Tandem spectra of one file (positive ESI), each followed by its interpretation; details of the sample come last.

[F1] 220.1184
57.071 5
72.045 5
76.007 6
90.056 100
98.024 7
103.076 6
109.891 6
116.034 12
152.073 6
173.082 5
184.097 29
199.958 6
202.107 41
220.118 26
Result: [M+H]+ of pantothenic acid (C9H17NO5); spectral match. CC(C)(CO)C(O)C(=O)NCCC(=O)O Stereochemistry is not determined. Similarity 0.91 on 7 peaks. Retention 2.1 min.
Annotated peaks: 72.045 = C3H6NO+ (loss of C6H12O4) | 90.056 = C3H8NO2+ (loss of C6H10O3) | 98.024 = C4H4NO2+ (loss of C5H14O3) | 103.076 = C5H11O2+ from *C(O)C(C)(C)CO | 116.034 = C4H6NO3+ from *C(=O)NCCC(=O)O | 184.097 = C9H14NO3+ (loss of 2 H2O) | 202.107 = C9H16NO4+ (loss of H2O) | 220.118 = precursor

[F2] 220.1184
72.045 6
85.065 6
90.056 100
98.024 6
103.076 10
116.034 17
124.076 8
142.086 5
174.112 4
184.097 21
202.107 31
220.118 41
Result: Neutral formula C9H17NO5 ([M+H]+); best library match pantothenic acid, SMILES C(O)(C(=O)NCCC(=O)O)C(C)(C)CO. Isomers are not excluded. Retention 3.2 min.
Annotated peaks: 72.045 = C3H6NO+ (loss of C6H12O4) | 85.065 = C5H9O+ (loss of C4H9NO4) | 90.056 = C3H8NO2+ (loss of C6H10O3) | 98.024 = C4H4NO2+ (loss of C5H14O3) | 103.076 = C5H11O2+ from *C(O)C(C)(C)CO | 116.034 = C4H6NO3+ from *C(=O)NCCC(=O)O | 124.076 = C7H10NO+ (loss of C2H8O4) | 142.086 = C7H12NO2+ (loss of C2H6O3) | 174.112 = C8H16NO3+ (loss of CH2O2) | 184.097 = C9H14NO3+ (loss of 2 H2O) | 202.107 = C9H16NO4+ (loss of H2O) | 220.118 = precursor

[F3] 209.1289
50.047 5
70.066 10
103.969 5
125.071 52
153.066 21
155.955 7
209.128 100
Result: Composition C11H17N2O2+; not identified further. Estimated probability 0.97. Retention 3.5 min.
Annotated peaks: 70.066 = C4H8N+ (loss of C7H9NO2) | 125.071 = C6H9N2O+ (loss of C5H8O) | 153.066 = C7H9N2O2+ (loss of C4H8) | 209.128 = precursor

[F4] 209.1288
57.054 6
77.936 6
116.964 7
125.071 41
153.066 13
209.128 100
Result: Composition C11H17N2O2+; not identified further. Estimated probability 0.90. Retention 4.4 min.
Annotated peaks: 125.071 = C6H9N2O+ (loss of C5H8O) | 153.066 = C7H9N2O2+ (loss of C4H8) | 209.128 = precursor

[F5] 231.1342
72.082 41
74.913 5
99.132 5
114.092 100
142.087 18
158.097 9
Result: Ion C10H19N2O4+, likely [M+H]+ of C10H18N2O4; structure open. Likely class: Carboxylic acids and derivatives. Estimated probability 0.98. Retention 6.1 min.
Annotated peaks: 72.082 = C4H10N+ (loss of C6H9NO4) | 114.092 = C6H12NO+ (loss of C4H7NO3) | 142.087 = C7H12NO2+ (loss of C3H7NO2)

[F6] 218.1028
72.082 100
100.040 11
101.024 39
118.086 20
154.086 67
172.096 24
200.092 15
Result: Ion C9H16NO5+, likely [M+H]+ of C9H15NO5; structure open. Likely class: Carboxylic acids and derivatives. Estimated probability 1.00. Retention 7.8 min.
Ranked candidates for C9H15NO5 [M+H]+: 0.58 2-(3-carboxypropanoylamino)-3-methylbutanoic acid, CC(C)C(NC(=O)CCC(=O)O)C(=O)O | 0.42 other
Annotated peaks: 72.082 = C4H10N+ (loss of C5H6O5) | 100.040 = C4H6NO2+ (loss of C5H10O3) | 101.024 = C4H5O3+ (loss of C5H11NO2) | 118.086 = C5H12NO2+ (loss of C4H4O3) | 154.086 = C8H12NO2+ (loss of CH2O2 + H2O) | 172.096 = C8H14NO3+ (loss of CH2O2) | 200.092 = C9H14NO4+ (loss of H2O)

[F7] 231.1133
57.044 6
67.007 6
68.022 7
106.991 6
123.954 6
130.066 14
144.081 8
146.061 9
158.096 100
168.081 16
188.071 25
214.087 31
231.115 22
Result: Tetrahydroharman-3-carboxylic acid, C13H14N2O2, [M+H]+, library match (level 2). SMILES CC1NC(C(=O)O)Cc2c1[nH]c1ccccc21 Regioisomers cannot be ruled out by MS2. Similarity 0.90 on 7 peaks. Retention 7.9 min.
Annotated peaks: 130.066 = C9H8N+ indolylmethyl (quinolinium) | 144.081 = C10H10N+ (loss of C3H5NO2) | 146.061 = C9H8NO+ (loss of C4H7NO) | 158.096 = C11H12N+ (loss of C2H3NO2) | 168.081 = C12H10N+ (loss of CH5NO2) | 188.071 = C11H10NO2+ (loss of C2H5N) | 214.087 = C13H12NO2+ (loss of NH3) | 231.115 = precursor

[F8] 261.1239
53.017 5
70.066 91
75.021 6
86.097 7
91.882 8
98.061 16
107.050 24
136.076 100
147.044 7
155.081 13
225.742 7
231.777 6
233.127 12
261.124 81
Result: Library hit: cyclo(tyrosyl-prolyl); C14H16N2O3; [M+H]+; O=C1C(Cc2ccc(O)cc2)N=C(O)C2CCCN12. No standard was run, so an isomer is possible. (Organic acids and derivatives / Carboxylic acids and derivatives). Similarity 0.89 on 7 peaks. Retention 8.3 min.
Annotated peaks: 70.066 = C4H8N+ pyrrolinium (proline/pyrrolidine immonium) | 98.061 = C5H8NO+ (loss of C9H9NO2) | 107.050 = C7H7O+ hydroxybenzyl | 136.076 = C8H10NO+ tyrosine immonium | 147.044 = C9H7O2+ (loss of C5H10N2O) | 155.081 = C7H11N2O2+ from *C1N=C(O)C2CCCN2C1=O | 261.124 = precursor

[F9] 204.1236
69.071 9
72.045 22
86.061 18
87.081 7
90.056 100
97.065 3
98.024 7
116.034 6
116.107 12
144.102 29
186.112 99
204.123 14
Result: Composition C9H18NO4+; not identified further. Likely class: Carboxylic acids and derivatives. Estimated probability 1.00. Retention 8.5 min.
Annotated peaks: 69.071 = C5H9+ (loss of C4H9NO4) | 72.045 = C3H6NO+ (loss of C6H12O3) | 86.061 = C4H8NO+ (loss of C5H10O3) | 87.081 = C5H11O+ (loss of C4H7NO3) | 90.056 = C3H8NO2+ (loss of C6H10O2) | 98.024 = C4H4NO2+ (loss of C5H14O2) | 116.034 = C4H6NO3+ (loss of C5H12O) | 116.107 = C6H14NO+ (loss of C3H4O3) | 144.102 = C7H14NO2+ (loss of C2H4O2) | 186.112 = C9H16NO3+ (loss of H2O) | 204.123 = precursor

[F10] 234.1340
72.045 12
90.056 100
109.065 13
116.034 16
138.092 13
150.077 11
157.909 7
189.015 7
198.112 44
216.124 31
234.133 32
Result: Ion C10H20NO5+, likely [M+H]+ of C10H19NO5; structure open. Estimated probability 0.97. Retention 8.6 min.
Ranked candidates for C10H19NO5 [M+H]+: 0.20 CC(O)C(C)(C)C(O)C(=O)NCCC(=O)O | 0.10 CCC(C)(CO)C(O)C(=O)NCCC(=O)O (in silico) | 0.03 CC(C)(CCO)C(O)C(=O)NCCC(=O)O | 0.67 other
Annotated peaks: 72.045 = C3H6NO+ (loss of C7H14O4) | 90.056 = C3H8NO2+ (loss of C7H12O3) | 109.065 = C7H9O+ (loss of C3H11NO4) | 116.034 = C4H6NO3+ (loss of C6H14O2) | 138.092 = C8H12NO+ (loss of C2H8O4) | 198.112 = C10H16NO3+ (loss of 2 H2O) | 216.124 = C10H18NO4+ (loss of H2O) | 234.133 = precursor

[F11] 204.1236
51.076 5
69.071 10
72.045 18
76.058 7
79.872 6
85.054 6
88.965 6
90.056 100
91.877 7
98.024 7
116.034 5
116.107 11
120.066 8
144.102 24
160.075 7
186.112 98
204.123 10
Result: Composition C9H18NO4+; not identified further. Likely class: Carboxylic acids and derivatives. Estimated probability 1.00. Retention 8.9 min.
Annotated peaks: 69.071 = C5H9+ (loss of C4H9NO4) | 72.045 = C3H6NO+ (loss of C6H12O3) | 90.056 = C3H8NO2+ (loss of C6H10O2) | 98.024 = C4H4NO2+ (loss of C5H14O2) | 116.034 = C4H6NO3+ (loss of C5H12O) | 116.107 = C6H14NO+ (loss of C3H4O3) | 120.066 = C4H10NO3+ (loss of C5H8O) | 144.102 = C7H14NO2+ (loss of C2H4O2) | 186.112 = C9H16NO3+ (loss of H2O) | 204.123 = precursor

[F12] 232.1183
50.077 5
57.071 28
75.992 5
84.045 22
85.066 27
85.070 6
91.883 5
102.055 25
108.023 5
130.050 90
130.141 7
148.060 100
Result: Ion C10H18NO5+, likely [M+H]+ of C10H17NO5; structure open. Likely class: Carboxylic acids and derivatives. Estimated probability 0.99. Retention 9.1 min.
Ranked candidates for C10H17NO5 [M+H]+: 0.32 CC(C)CC(=O)NC(CCC(=O)O)C(=O)O | 0.03 Glu-C5:0, CCCCC(=O)NC(CCC(=O)O)C(=O)O (in silico) | 0.65 other
Annotated peaks: 57.071 = C4H9+ (loss of C6H9NO5) | 84.045 = C4H6NO+ (loss of C6H12O4) | 85.066 = C5H9O+ (loss of C5H9NO4) | 102.055 = C4H8NO2+ (loss of C6H10O3) | 130.050 = C5H8NO3+ (loss of C5H10O2) | 148.060 = C5H10NO4+ (loss of C5H8O)

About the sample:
Source: Streptomyces coelicolor
Instrument: Diones UltiMate 3000
Preparation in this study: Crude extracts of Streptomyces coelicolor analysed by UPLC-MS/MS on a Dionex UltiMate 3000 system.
Study: Streptomyces data August 2019
Tags: Streptomyces
